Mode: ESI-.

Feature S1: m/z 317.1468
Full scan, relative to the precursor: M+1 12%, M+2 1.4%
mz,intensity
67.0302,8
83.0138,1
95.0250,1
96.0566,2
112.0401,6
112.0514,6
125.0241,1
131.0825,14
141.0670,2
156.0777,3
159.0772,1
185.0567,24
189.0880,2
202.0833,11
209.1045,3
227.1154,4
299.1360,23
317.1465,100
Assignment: Ion formula C12H21N4O6-; adduct and structure open. Class: Carboxylic acids and derivatives. Observed at 44 s. Collision energy 30.
Peak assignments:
- 67.0302: C3H3N2-
- 83.0138: C4H3O2-
- 95.0250: C4H3N2O-
- 96.0566: C4H6N3-
- 112.0401: C5H6NO2-
- 112.0514: C4H6N3O-
- 125.0241: C6H5O3- (loss of C6H16N4O3)
- 131.0825: C5H11N2O2- (loss of C7H10N2O4)
- 141.0670: C6H9N2O2- (loss of C6H12N2O4)
- 156.0777: C6H10N3O2- (loss of C6H11NO4)
- 159.0772: C6H11N2O3- (loss of C6H10N2O3)
- 185.0567: C7H9N2O4- (loss of C5H12N2O2)
- 189.0880: C7H13N2O4- (loss of C5H8N2O2)
- 202.0833: C7H12N3O4- (loss of C5H9NO2)
- 209.1045: C9H13N4O2- (loss of C3H8O4)
- 227.1154: C9H15N4O3- (loss of C3H6O3)
- 299.1360: C12H19N4O5- (loss of H2O)
- 317.1465: C12H21N4O6- (precursor)

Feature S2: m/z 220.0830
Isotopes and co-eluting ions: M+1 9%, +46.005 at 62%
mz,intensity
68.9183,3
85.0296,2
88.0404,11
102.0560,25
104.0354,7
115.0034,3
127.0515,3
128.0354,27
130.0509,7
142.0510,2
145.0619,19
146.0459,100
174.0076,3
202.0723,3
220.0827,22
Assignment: Ion formula C8H14NO6-; adduct and structure open. Class: Carboxylic acids and derivatives. Observed at 46 s. Collision energy 30.
Peak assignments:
- 88.0404: C3H6NO2- (loss of C5H8O4)
- 102.0560: C4H8NO2- (loss of C4H6O4)
- 104.0354: C3H6NO3- (loss of C5H8O3)
- 128.0354: C5H6NO3- (loss of C3H8O3)
- 130.0509: C5H8NO3- (loss of C3H6O3)
- 146.0459: C5H8NO4- (loss of C3H6O2)
- 220.0827: C8H14NO6- (precursor)

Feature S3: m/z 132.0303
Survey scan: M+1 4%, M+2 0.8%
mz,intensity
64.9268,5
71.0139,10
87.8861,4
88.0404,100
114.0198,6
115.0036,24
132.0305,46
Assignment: Ion formula C4H6NO4-; adduct and structure open. Class: Carboxylic acids and derivatives. Observed at 46 s. Collision energy 30.
Peak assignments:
- 71.0139: C3H3O2- (loss of CH3NO2)
- 88.0404: C3H6NO2- (loss of CO2)
- 114.0198: C4H4NO3- (loss of H2O)
- 115.0036: C4H3O4- (loss of NH3)
- 132.0305: C4H6NO4- (precursor)

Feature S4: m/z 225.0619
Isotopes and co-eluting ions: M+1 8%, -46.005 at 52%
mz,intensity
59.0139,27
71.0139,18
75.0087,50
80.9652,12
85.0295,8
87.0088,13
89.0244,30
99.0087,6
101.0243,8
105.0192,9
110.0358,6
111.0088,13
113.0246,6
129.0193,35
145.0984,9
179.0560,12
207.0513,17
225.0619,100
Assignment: Ion formula C7H13O8-; adduct and structure open. Class: Organooxygen compounds. Observed at 47 s. Collision energy 30.
Peak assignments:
- 59.0139: C2H3O2- (loss of C5H10O6)
- 71.0139: C3H3O2- (loss of C4H10O6)
- 75.0087: C2H3O3- (loss of C5H10O5)
- 85.0295: C4H5O2- (loss of C3H8O6)
- 87.0088: C3H3O3- (loss of C4H10O5)
- 89.0244: C3H5O3- (loss of C4H8O5)
- 99.0087: C4H3O3- (loss of C3H10O5)
- 101.0243: C4H5O3- (loss of C3H8O5)
- 105.0192: C3H5O4- (loss of C4H8O4)
- 111.0088: C5H3O3- (loss of C2H10O5)
- 113.0246: C5H5O3- (loss of C2H8O5)
- 129.0193: C5H5O4- (loss of C2H8O4)
- 179.0560: C6H11O6- (loss of CH2O2)
- 207.0513: C7H11O7- (loss of H2O)
- 225.0619: C7H13O8- (precursor)

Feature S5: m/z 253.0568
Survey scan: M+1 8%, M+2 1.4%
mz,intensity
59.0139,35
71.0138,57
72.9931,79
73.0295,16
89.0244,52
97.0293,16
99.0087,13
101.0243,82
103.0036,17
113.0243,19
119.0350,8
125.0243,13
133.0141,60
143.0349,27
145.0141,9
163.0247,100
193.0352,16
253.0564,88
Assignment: Ion formula C8H13O9-; adduct and structure open. Observed at 48 s. Collision energy 30.
Peak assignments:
- 59.0139: C2H3O2- (loss of C6H10O7)
- 71.0138: C3H3O2- (loss of C5H10O7)
- 72.9931: C2HO3- (loss of C6H12O6)
- 73.0295: C3H5O2- (loss of C5H8O7)
- 89.0244: C3H5O3- (loss of C5H8O6)
- 97.0293: C5H5O2- (loss of C3H8O7)
- 99.0087: C4H3O3- (loss of C4H10O6)
- 101.0243: C4H5O3- (loss of C4H8O6)
- 103.0036: C3H3O4- (loss of C5H10O5)
- 113.0243: C5H5O3- (loss of C3H8O6)
- 119.0350: C4H7O4- (loss of C4H6O5)
- 125.0243: C6H5O3- (loss of C2H8O6)
- 133.0141: C4H5O5- (loss of C4H8O4)
- 143.0349: C6H7O4- (loss of C2H6O5)
- 145.0141: C5H5O5- (loss of C3H8O4)
- 163.0247: C5H7O6- (loss of C3H6O3)
- 193.0352: C6H9O7- (loss of C2H4O2)
- 253.0564: C8H13O9- (precursor)

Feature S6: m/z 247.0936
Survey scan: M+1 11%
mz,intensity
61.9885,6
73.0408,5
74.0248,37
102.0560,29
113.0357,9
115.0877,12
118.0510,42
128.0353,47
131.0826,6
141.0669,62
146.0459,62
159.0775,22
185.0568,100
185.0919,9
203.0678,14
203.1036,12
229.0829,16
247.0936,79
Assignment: C9H15N2O6-; most likely C9H16N2O6 as [M-H]-. No structure assigned. Class: Carboxylic acids and derivatives. Observed at 49 s. Collision energy 30.
Peak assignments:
- 73.0408: C2H5N2O- (loss of C7H10O5)
- 74.0248: C2H4NO2- (loss of C7H11NO4)
- 102.0560: C4H8NO2- (loss of C5H7NO4)
- 113.0357: C4H5N2O2- (loss of C5H10O4)
- 115.0877: C5H11N2O- (loss of C4H4O5)
- 118.0510: C4H8NO3- (loss of C5H7NO3)
- 128.0353: C5H6NO3- (loss of C4H9NO3)
- 131.0826: C5H11N2O2- (loss of C4H4O4)
- 141.0669: C6H9N2O2- (loss of C3H6O4)
- 146.0459: C5H8NO4- (loss of C4H7NO2)
- 159.0775: C6H11N2O3- (loss of C3H4O3)
- 185.0568: C7H9N2O4- (loss of C2H6O2)
- 203.0678: C7H11N2O5- (loss of C2H4O)
- 203.1036: C8H15N2O4- (loss of CO2)
- 229.0829: C9H13N2O5- (loss of H2O)
- 247.0936: C9H15N2O6- (precursor)
Structure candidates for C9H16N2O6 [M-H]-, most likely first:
- Thr-Glu, CC(O)C(N)C(=O)NC(CCC(=O)O)C(=O)O: 18%
- Glu-Thr, CC(O)C(NC(=O)C(N)CCC(=O)O)C(=O)O: 12%
- other: 70%

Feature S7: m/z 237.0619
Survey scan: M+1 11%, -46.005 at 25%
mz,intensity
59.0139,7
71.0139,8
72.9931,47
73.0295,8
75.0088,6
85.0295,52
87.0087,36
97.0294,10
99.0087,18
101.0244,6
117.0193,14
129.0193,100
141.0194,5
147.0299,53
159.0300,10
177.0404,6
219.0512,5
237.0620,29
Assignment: Ion formula C8H13O8-; adduct and structure open. Observed at 49 s. Collision energy 30.
Peak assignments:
- 59.0139: C2H3O2- (loss of C6H10O6)
- 71.0139: C3H3O2- (loss of C5H10O6)
- 72.9931: C2HO3- (loss of C6H12O5)
- 73.0295: C3H5O2- (loss of C5H8O6)
- 75.0088: C2H3O3- (loss of C6H10O5)
- 85.0295: C4H5O2- (loss of C4H8O6)
- 87.0087: C3H3O3- (loss of C5H10O5)
- 97.0294: C5H5O2- (loss of C3H8O6)
- 99.0087: C4H3O3- (loss of C4H10O5)
- 101.0244: C4H5O3- (loss of C4H8O5)
- 117.0193: C4H5O4- (loss of C4H8O4)
- 129.0193: C5H5O4- (loss of C3H8O4)
- 141.0194: C6H5O4- (loss of C2H8O4)
- 147.0299: C5H7O5- (loss of C3H6O3)
- 159.0300: C6H7O5- (loss of C2H6O3)
- 177.0404: C6H9O6- (loss of C2H4O2)
- 219.0512: C8H11O7- (loss of H2O)
- 237.0620: C8H13O8- (precursor)

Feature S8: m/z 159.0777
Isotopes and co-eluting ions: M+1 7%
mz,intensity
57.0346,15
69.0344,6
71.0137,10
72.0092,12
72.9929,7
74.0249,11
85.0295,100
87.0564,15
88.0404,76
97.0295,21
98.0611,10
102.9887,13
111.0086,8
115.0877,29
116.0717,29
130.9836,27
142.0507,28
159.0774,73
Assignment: Ion formula C6H11N2O3-; adduct and structure open. Observed at 50 s. Collision energy 30.
Peak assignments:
- 57.0346: C3H5O- (loss of C3H6N2O2)
- 69.0344: C4H5O- (loss of C2H6N2O2)
- 71.0137: C3H3O2- (loss of C3H8N2O)
- 72.0092: C2H2NO2- (loss of C4H9NO)
- 72.9929: C2HO3- (loss of C4H10N2)
- 74.0249: C2H4NO2- (loss of C4H7NO)
- 85.0295: C4H5O2- (loss of C2H6N2O)
- 87.0564: C3H7N2O- (loss of C3H4O2)
- 88.0404: C3H6NO2- (loss of C3H5NO)
- 97.0295: C5H5O2- (loss of CH6N2O)
- 98.0611: C5H8NO- (loss of CH3NO2)
- 115.0877: C5H11N2O- (loss of CO2)
- 116.0717: C5H10NO2- (loss of HNCO)
- 142.0507: C6H8NO3- (loss of NH3)
- 159.0774: C6H11N2O3- (precursor)

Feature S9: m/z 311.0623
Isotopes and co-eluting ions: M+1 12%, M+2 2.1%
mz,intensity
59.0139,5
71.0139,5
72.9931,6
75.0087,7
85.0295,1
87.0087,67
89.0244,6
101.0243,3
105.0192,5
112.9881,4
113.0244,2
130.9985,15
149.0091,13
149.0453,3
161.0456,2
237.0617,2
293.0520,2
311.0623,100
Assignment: C10H15O11-; most likely C10H16O11 as [M-H]-. No structure assigned. Observed at 50 s. Collision energy 30.
Peak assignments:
- 59.0139: C2H3O2-
- 71.0139: C3H3O2-
- 72.9931: C2HO3-
- 75.0087: C2H3O3-
- 87.0087: C3H3O3-
- 89.0244: C3H5O3-
- 105.0192: C3H5O4-
- 112.9881: C4HO4- (loss of C6H14O7)
- 130.9985: C4H3O5- (loss of C6H12O6)
- 149.0091: C4H5O6- (loss of C6H10O5)
- 311.0623: C10H15O11- (precursor)
Structure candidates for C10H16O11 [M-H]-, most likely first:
- O=CC(O)C(O)C(O)C(O)COC(=O)C(O)C(O)C(=O)O: 15%
- O=C(O)C(O)C(OC1OC(CO)C(O)C(O)C1O)C(=O)O (in silico): 13%
- O=CC(OC(=O)C(O)C(O)C(=O)O)C(O)C(O)C(O)CO: 6%
- other: 66%

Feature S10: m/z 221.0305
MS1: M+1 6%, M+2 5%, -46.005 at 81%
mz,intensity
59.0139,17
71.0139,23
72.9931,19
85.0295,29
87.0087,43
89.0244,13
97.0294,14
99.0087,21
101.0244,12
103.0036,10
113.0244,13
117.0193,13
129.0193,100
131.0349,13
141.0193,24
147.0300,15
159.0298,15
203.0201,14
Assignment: Ion formula C7H9O8-; adduct and structure open. Observed at 51 s. Collision energy 30.
Peak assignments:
- 59.0139: C2H3O2- (loss of C5H6O6)
- 71.0139: C3H3O2- (loss of C4H6O6)
- 72.9931: C2HO3- (loss of C5H8O5)
- 85.0295: C4H5O2- (loss of C3H4O6)
- 87.0087: C3H3O3- (loss of C4H6O5)
- 89.0244: C3H5O3- (loss of C4H4O5)
- 97.0294: C5H5O2- (loss of C2H4O6)
- 99.0087: C4H3O3- (loss of C3H6O5)
- 101.0244: C4H5O3- (loss of C3H4O5)
- 103.0036: C3H3O4- (loss of C4H6O4)
- 113.0244: C5H5O3- (loss of C2H4O5)
- 117.0193: C4H5O4- (loss of C3H4O4)
- 129.0193: C5H5O4- (loss of C2H4O4)
- 131.0349: C5H7O4- (loss of C2H2O4)
- 141.0193: C6H5O4- (loss of CH4O4)
- 147.0300: C5H7O5- (loss of C2H2O3)
- 159.0298: C6H7O5- (loss of CH2O3)
- 203.0201: C7H7O7- (loss of H2O)

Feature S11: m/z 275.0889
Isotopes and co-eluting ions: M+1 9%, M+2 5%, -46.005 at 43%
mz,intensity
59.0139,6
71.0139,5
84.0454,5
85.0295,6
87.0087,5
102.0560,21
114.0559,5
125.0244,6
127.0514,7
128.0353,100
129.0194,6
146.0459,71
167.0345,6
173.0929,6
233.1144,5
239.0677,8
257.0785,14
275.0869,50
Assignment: Ion formula C10H15N2O7-; adduct and structure open. Observed at 51 s. Collision energy 30.
Peak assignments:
- 59.0139: C2H3O2-
- 71.0139: C3H3O2-
- 84.0454: C4H6NO- (loss of C6H9NO6)
- 85.0295: C4H5O2- (loss of C6H10N2O5)
- 87.0087: C3H3O3- (loss of C7H12N2O4)
- 102.0560: C4H8NO2- (loss of C6H7NO5)
- 114.0559: C5H8NO2- (loss of C5H7NO5)
- 125.0244: C6H5O3- (loss of C4H10N2O4)
- 127.0514: C5H7N2O2- (loss of C5H8O5)
- 128.0353: C5H6NO3- (loss of C5H9NO4)
- 129.0194: C5H5O4- (loss of C5H10N2O3)
- 146.0459: C5H8NO4- (loss of C5H7NO3)
- 167.0345: C8H7O4- (loss of C2H8N2O3)
- 173.0929: C7H13N2O3- (loss of C3H2O4)
- 239.0677: C10H11N2O5- (loss of 2 H2O)
- 257.0785: C10H13N2O6- (loss of H2O)
- 275.0869: C10H15N2O7- (precursor)

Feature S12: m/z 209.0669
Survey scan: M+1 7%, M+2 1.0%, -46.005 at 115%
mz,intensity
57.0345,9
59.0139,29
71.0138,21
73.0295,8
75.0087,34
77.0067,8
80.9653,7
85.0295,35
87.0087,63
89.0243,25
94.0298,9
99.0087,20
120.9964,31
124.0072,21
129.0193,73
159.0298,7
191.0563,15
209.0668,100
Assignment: Ion formula C7H13O7-; adduct and structure open. Observed at 51 s. Collision energy 30.
Peak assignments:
- 57.0345: C3H5O- (loss of C4H8O6)
- 59.0139: C2H3O2- (loss of C5H10O5)
- 71.0138: C3H3O2- (loss of C4H10O5)
- 73.0295: C3H5O2- (loss of C4H8O5)
- 75.0087: C2H3O3- (loss of C5H10O4)
- 85.0295: C4H5O2- (loss of C3H8O5)
- 87.0087: C3H3O3- (loss of C4H10O4)
- 89.0243: C3H5O3- (loss of C4H8O4)
- 99.0087: C4H3O3- (loss of C3H10O4)
- 129.0193: C5H5O4- (loss of C2H8O3)
- 159.0298: C6H7O5- (loss of CH6O2)
- 191.0563: C7H11O6- (loss of H2O)
- 209.0668: C7H13O7- (precursor)

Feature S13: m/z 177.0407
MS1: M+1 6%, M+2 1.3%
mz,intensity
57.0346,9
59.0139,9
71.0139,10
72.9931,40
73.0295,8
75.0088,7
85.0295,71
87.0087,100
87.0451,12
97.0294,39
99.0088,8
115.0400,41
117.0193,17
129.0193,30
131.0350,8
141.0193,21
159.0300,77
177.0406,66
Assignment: Ion formula C6H9O6-; adduct and structure open. Observed at 52 s. Collision energy 30.
Peak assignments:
- 57.0346: C3H5O- (loss of C3H4O5)
- 59.0139: C2H3O2- (loss of C4H6O4)
- 71.0139: C3H3O2- (loss of C3H6O4)
- 72.9931: C2HO3- (loss of C4H8O3)
- 73.0295: C3H5O2- (loss of C3H4O4)
- 75.0088: C2H3O3- (loss of C4H6O3)
- 85.0295: C4H5O2- (loss of C2H4O4)
- 87.0087: C3H3O3- (loss of C3H6O3)
- 87.0451: C4H7O2- (loss of C2H2O4)
- 97.0294: C5H5O2- (loss of CH4O4)
- 99.0088: C4H3O3- (loss of C2H6O3)
- 115.0400: C5H7O3- (loss of CH2O3)
- 117.0193: C4H5O4- (loss of C2H4O2)
- 129.0193: C5H5O4- (loss of CH4O2)
- 131.0350: C5H7O4- (loss of CH2O2)
- 141.0193: C6H5O4- (loss of 2 H2O)
- 159.0300: C6H7O5- (loss of H2O)
- 177.0406: C6H9O6- (precursor)

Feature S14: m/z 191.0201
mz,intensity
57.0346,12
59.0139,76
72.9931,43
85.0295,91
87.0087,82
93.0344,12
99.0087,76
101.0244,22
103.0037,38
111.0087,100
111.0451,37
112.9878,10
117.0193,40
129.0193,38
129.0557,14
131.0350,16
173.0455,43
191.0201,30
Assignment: Ion formula C6H7O7-; adduct and structure open. Observed at 53 s. Collision energy 30.
Peak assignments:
- 57.0346: C3H5O- (loss of C3H2O6)
- 59.0139: C2H3O2- (loss of C4H4O5)
- 72.9931: C2HO3- (loss of C4H6O4)
- 85.0295: C4H5O2- (loss of C2H2O5)
- 87.0087: C3H3O3- (loss of C3H4O4)
- 99.0087: C4H3O3- (loss of C2H4O4)
- 101.0244: C4H5O3- (loss of C2H2O4)
- 103.0037: C3H3O4- (loss of C3H4O3)
- 111.0087: C5H3O3- (loss of CH4O4)
- 112.9878: C4HO4- (loss of C2H6O3)
- 117.0193: C4H5O4- (loss of C2H2O3)
- 129.0193: C5H5O4- (loss of CH2O3)
- 191.0201: C6H7O7- (precursor)

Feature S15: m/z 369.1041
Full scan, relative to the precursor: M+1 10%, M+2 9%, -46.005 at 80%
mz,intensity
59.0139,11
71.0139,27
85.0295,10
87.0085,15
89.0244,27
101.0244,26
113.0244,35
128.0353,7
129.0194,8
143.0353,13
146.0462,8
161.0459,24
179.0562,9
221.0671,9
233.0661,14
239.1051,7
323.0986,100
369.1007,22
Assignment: Ion formula C13H21O12-; adduct and structure open. Observed at 54 s. Collision energy 30.
Peak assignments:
- 59.0139: C2H3O2-
- 71.0139: C3H3O2-
- 85.0295: C4H5O2-
- 87.0085: C3H3O3-
- 89.0244: C3H5O3-
- 101.0244: C4H5O3-
- 113.0244: C5H5O3-
- 129.0194: C5H5O4-
- 143.0353: C6H7O4-
- 161.0459: C6H9O5-
- 179.0562: C6H11O6- (loss of C7H10O6)
- 221.0671: C8H13O7- (loss of C5H8O5)
- 233.0661: C9H13O7- (loss of C4H8O5)
- 323.0986: C12H19O10- (loss of CH2O2)
- 369.1007: C13H21O12- (precursor)

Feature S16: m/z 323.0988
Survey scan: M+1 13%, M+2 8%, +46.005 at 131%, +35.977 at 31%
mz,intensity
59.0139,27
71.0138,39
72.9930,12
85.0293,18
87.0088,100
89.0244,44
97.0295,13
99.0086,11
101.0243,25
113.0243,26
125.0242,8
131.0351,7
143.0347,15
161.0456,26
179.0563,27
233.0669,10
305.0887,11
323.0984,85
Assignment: Ion formula C12H19O10-; adduct and structure open. Observed at 54 s. Collision energy 30.
Peak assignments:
- 59.0139: C2H3O2-
- 71.0138: C3H3O2-
- 72.9930: C2HO3-
- 85.0293: C4H5O2-
- 87.0088: C3H3O3-
- 89.0244: C3H5O3-
- 97.0295: C5H5O2-
- 99.0086: C4H3O3-
- 101.0243: C4H5O3-
- 113.0243: C5H5O3-
- 125.0242: C6H5O3- (loss of C6H14O7)
- 131.0351: C5H7O4- (loss of C7H12O6)
- 143.0347: C6H7O4- (loss of C6H12O6)
- 161.0456: C6H9O5- (loss of C6H10O5)
- 179.0563: C6H11O6- (loss of C6H8O4)
- 233.0669: C9H13O7- (loss of C3H6O3)
- 305.0887: C12H17O9- (loss of H2O)
- 323.0984: C12H19O10- (precursor)

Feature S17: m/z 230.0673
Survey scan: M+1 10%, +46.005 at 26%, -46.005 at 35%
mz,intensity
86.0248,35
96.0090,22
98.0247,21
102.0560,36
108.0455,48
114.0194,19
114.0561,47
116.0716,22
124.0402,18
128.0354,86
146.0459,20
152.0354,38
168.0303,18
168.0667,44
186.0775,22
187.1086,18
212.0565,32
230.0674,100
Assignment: Ion formula C9H12NO6-; adduct and structure open. Class: Carboxylic acids and derivatives. Observed at 55 s. Collision energy 30.
Peak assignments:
- 86.0248: C3H4NO2- (loss of C6H8O4)
- 96.0090: C4H2NO2- (loss of C5H10O4)
- 98.0247: C4H4NO2- (loss of C5H8O4)
- 102.0560: C4H8NO2- (loss of C5H4O4)
- 108.0455: C6H6NO- (loss of C3H6O5)
- 114.0194: C4H4NO3- (loss of C5H8O3)
- 114.0561: C5H8NO2- (loss of C4H4O4)
- 116.0716: C5H10NO2- (loss of C4H2O4)
- 124.0402: C6H6NO2- (loss of C3H6O4)
- 128.0354: C5H6NO3- (loss of C4H6O3)
- 146.0459: C5H8NO4- (loss of C4H4O2)
- 152.0354: C7H6NO3- (loss of C2H6O3)
- 168.0303: C7H6NO4- (loss of C2H6O2)
- 168.0667: C8H10NO3- (loss of CH2O3)
- 186.0775: C8H12NO4- (loss of CO2)
- 212.0565: C9H10NO5- (loss of H2O)
- 230.0674: C9H12NO6- (precursor)

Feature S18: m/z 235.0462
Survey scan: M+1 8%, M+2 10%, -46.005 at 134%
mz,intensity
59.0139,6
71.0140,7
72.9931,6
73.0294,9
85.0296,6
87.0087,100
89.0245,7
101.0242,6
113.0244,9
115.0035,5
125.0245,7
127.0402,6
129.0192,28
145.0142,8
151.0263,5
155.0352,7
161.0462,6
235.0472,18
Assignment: Ion formula C8H11O8-; adduct and structure open. Observed at 55 s. Collision energy 30.
Peak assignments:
- 59.0139: C2H3O2- (loss of C6H8O6)
- 71.0140: C3H3O2- (loss of C5H8O6)
- 72.9931: C2HO3- (loss of C6H10O5)
- 73.0294: C3H5O2- (loss of C5H6O6)
- 85.0296: C4H5O2- (loss of C4H6O6)
- 87.0087: C3H3O3- (loss of C5H8O5)
- 89.0245: C3H5O3- (loss of C5H6O5)
- 101.0242: C4H5O3- (loss of C4H6O5)
- 113.0244: C5H5O3- (loss of C3H6O5)
- 115.0035: C4H3O4- (loss of C4H8O4)
- 125.0245: C6H5O3- (loss of C2H6O5)
- 127.0402: C6H7O3- (loss of C2H4O5)
- 129.0192: C5H5O4- (loss of C3H6O4)
- 145.0142: C5H5O5- (loss of C3H6O3)
- 155.0352: C7H7O4- (loss of CH4O4)
- 161.0462: C6H9O5- (loss of C2H2O3)
- 235.0472: C8H11O8- (precursor)

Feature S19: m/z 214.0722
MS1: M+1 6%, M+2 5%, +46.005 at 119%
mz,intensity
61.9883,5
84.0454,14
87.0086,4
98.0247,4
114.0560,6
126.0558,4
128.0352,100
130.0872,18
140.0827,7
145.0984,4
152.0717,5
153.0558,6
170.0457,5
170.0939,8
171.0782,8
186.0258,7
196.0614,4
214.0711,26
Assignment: C9H12NO5-; most likely C9H13NO5 as [M-H]-. No structure assigned. Observed at 57 s. Collision energy 30.
Peak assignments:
- 84.0454: C4H6NO- (loss of C5H6O4)
- 98.0247: C4H4NO2- (loss of C5H8O3)
- 114.0560: C5H8NO2- (loss of C4H4O3)
- 126.0558: C6H8NO2- (loss of C3H4O3)
- 128.0352: C5H6NO3- (loss of C4H6O2)
- 130.0872: C6H12NO2- (loss of C3O3)
- 152.0717: C8H10NO2- (loss of CH2O3)
- 153.0558: C8H9O3- (loss of CH3NO2)
- 170.0457: C7H8NO4- (loss of C2H4O)
- 196.0614: C9H10NO4- (loss of H2O)
- 214.0711: C9H12NO5- (precursor)

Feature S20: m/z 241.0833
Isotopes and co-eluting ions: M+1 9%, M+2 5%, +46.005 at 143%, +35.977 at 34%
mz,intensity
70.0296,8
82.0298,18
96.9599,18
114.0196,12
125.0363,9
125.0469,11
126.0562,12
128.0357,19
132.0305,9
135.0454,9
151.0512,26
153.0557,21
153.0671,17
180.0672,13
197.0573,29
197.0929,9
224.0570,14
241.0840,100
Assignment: C10H13N2O5-; most likely C10H14N2O5 as [M-H]-. No structure assigned. Class: Carboxylic acids and derivatives. Observed at 58 s. Collision energy 30.
Peak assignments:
- 70.0296: C3H4NO- (loss of C7H9NO4)
- 82.0298: C4H4NO- (loss of C6H9NO4)
- 114.0196: C4H4NO3- (loss of C6H9NO2)
- 125.0363: C5H5N2O2- (loss of C5H8O3)
- 126.0562: C6H8NO2- (loss of C4H5NO3)
- 128.0357: C5H6NO3- (loss of C5H7NO2)
- 132.0305: C4H6NO4- (loss of C6H7NO)
- 135.0454: C8H7O2- (loss of C2H6N2O3)
- 151.0512: C7H7N2O2- (loss of C3H6O3)
- 153.0557: C8H9O3- (loss of C2H4N2O2)
- 153.0671: C7H9N2O2- (loss of C3H4O3)
- 180.0672: C9H10NO3- (loss of CH3NO2)
- 197.0573: C8H9N2O4- (loss of C2H4O)
- 197.0929: C9H13N2O3- (loss of CO2)
- 224.0570: C10H10NO5- (loss of NH3)
- 241.0840: C10H13N2O5- (precursor)
Structure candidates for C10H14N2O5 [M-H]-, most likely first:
- Thymidine, Cc1cn(C2CC(O)C(CO)O2)c(=O)[nH]c1=O: 30%
- 2-(2-aminopent-4-ynoylamino)pentanedioic acid, C#CCC(N)C(=O)NC(CCC(=O)O)C(=O)O: 8%
- Cn1cc(C2CC(O)C(CO)O2)c(O)nc1=O: 8%
- other: 54%

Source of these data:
MS platform: Thermo Scientific Q Exactive Plus
Repository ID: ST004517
